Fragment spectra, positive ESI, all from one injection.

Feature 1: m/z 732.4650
496.3471=3
468.3562=4
454.3011=8 C22H40N5O5+
426.3062=6
409.2804=4
397.2812=5
383.2649=41
369.2851=4 C19H37N4O3+
355.2681=14 C16H33N7O2+•
341.2182=10
338.2435=6 C18H32N3O3+
298.2128=3
284.1968=10 C14H26N3O3+
281.2218=4
270.1809=100 C13H24N3O3+
242.1492=3
239.1748=3
237.1232=7 C12H17N2O3+
227.1749=8 C12H23N2O2+
225.1594=12 C12H21N2O2+
213.1594=8 C11H21N2O2+
199.1801=10 C11H23N2O+
185.1649=4
185.1284=6 C9H17N2O2+
184.0732=4
171.1126=14 C8H15N2O2+
143.1176=7 C7H15N2O+
-> C37H62N7O8+; most likely C37H61N7O8 as [M+H]+. No structure assigned. RT 231 s.

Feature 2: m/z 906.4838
888.3591=19
870.7877=4
855.0995=6
837.5885=6
826.7009=7
818.1837=3
743.4574=100 C39H67O13+
725.4854=19
721.7708=5
707.4612=14 C39H65NO10+•
704.6898=3
689.3586=12 C33H55NO14+•
671.4659=5 C44H63O5+
634.2107=4 C30H36NO14+
597.4636=4 C42H61O2+
587.3752=4 C38H51O5+
577.3903=4 C37H53O5+
473.2995=3
429.1431=25 C22H23NO8+•
381.2023=8
355.0499=8 C11H15O13+
341.0250=7
320.9583=4 C5H5O16+
-> Composition C47H72NO16+; not identified further. RT 259 s.
Chance of each structure: Amphotericin B, CC1C=CC=CC=CC=CC=CC=CC=CC(OC2OC(C)C(O)C(N)C2O)CC2OC(O)(CC(O)CC(O)C(O)CCC(O)CC(O)CC(=O)OC(C)C(C)C1O)CC(O)C2C(=O)O as [M+H-H2O]+ 0.30; CC1C=CC=CC=CC=CC=CC=CC=CC(OC2OC(C)C(O)C(N)C2O)CC2OC(O)(CCCC(O)C(O)CCC(O)CC(O)=CC(=O)OC(C)C(C)C1O)CC(O)C2C(=O)O as [M+H]+ 0.07; CC1C=CC=CC=CC=CC=CC=CC=CC(OC2OC(C)C(O)C(N)C2O)CC2OC(O)(CC(O)C(O)CCC(O)CC(O)CC(O)CC(=O)OC(C)C(C)C1O)CC(O)C2C(=O)O as [M+H-H2O]+ 0.06; CC1C=CC=CC=CC=CC=CC=CC=CC(OC2OC(C)C(O)C(N)C2O)CC2OC(=CC(O)C2C(=O)O)CC(O)CC(O)C(O)CCC(O)CC(O)CC(=O)OC(C)C(C)C1O as [M+H]+ 0.05; not listed 0.52

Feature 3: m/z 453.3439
453.3435=100 C24H45N4O4+ (precursor)
435.3329=75 C24H43N4O3+ (H2O lost)
340.2596=4 C18H34N3O3+
322.2488=14 C18H32N3O2+
228.1594=3
209.1646=4 C12H21N2O+
114.0915=2
-> C24H45N4O4+; most likely C24H44N4O4 as [M+H]+. No structure assigned. RT 214 s.
Chance of each structure for C24H44N4O4 [M+H]+: O=C1CCCCCNC(=O)CCCCCNC(=O)CCCCCNC(=O)CCCCCN1 0.18; CC1CCCC(=O)NCCCCCC(=O)NCCCCCC(=O)NCCCCCC(=O)N1 (in silico) 0.05; not listed 0.77

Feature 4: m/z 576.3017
559.2739=66 C27H43O12+ (NH3 lost)
501.2325=5 C24H37O11+ (C3H9NO lost)
413.2168=6 C21H33O8+
373.1853=59 C18H29O8+
227.1274=26 C12H19O4+
187.0962=100 C9H15O4+
169.0856=19 C9H13O3+
149.0233=4
111.0440=11 C6H7O2+
-> C27H46NO12+; most likely C27H42O12 as [M+NH4]+. No structure assigned. RT 446 s.

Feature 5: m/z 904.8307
887.8611=28
886.7462=3
633.6613=3
631.5901=20 C41H77NO3+•
605.5870=100 C40H77O3+
604.5887=15
603.5398=41
577.5424=29
-> Composition C57H110NO6+; not identified further. Class: Glycerolipids. RT 187 s.

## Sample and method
Organism: Homo sapiens
Instrument: LTQ Orbitrap Velos
Strain: Calu-3
Material: cultured lung cells, lipid extract
Extract: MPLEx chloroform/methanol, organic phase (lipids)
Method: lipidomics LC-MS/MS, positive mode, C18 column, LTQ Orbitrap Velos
Time: 48 h
Treatment: mock infection
Study: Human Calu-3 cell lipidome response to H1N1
